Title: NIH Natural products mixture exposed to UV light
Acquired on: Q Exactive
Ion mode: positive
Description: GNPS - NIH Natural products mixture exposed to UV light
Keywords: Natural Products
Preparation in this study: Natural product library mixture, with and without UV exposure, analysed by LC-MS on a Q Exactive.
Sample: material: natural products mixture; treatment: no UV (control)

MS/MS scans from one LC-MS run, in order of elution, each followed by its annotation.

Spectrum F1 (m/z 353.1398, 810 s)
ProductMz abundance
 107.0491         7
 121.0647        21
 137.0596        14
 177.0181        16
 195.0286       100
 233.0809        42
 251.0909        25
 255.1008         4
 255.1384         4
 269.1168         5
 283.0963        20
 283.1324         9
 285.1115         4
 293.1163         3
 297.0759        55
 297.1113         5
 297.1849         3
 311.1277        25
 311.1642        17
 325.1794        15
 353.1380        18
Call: The ion is C21H21O5+.

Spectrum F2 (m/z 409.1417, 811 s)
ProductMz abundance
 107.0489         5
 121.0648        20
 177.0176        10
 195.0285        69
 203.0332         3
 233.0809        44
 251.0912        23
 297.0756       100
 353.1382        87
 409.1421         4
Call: Unknown.

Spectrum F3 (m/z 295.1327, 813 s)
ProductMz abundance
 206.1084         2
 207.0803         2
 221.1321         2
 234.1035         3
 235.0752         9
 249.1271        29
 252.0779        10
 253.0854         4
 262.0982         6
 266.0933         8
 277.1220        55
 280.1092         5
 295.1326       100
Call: C19H19O3+; most likely C19H18O3 as [M+H]+. No structure assigned.
Candidates for C19H18O3 [M+H]+, with the chance of each: Cc1coc2c1C(O)C(=O)c1c-2ccc2c1C=CCC2(C)C (in silico): 0.12 | other: 0.88

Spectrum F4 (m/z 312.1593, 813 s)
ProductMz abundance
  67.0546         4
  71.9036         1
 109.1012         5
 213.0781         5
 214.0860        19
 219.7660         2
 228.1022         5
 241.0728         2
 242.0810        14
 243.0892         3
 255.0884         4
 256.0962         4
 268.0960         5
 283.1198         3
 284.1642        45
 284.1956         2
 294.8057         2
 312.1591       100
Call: The ion is C19H22NO3+.

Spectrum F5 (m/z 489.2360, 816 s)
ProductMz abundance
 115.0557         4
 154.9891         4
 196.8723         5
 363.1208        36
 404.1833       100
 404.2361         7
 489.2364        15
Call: Not annotated.
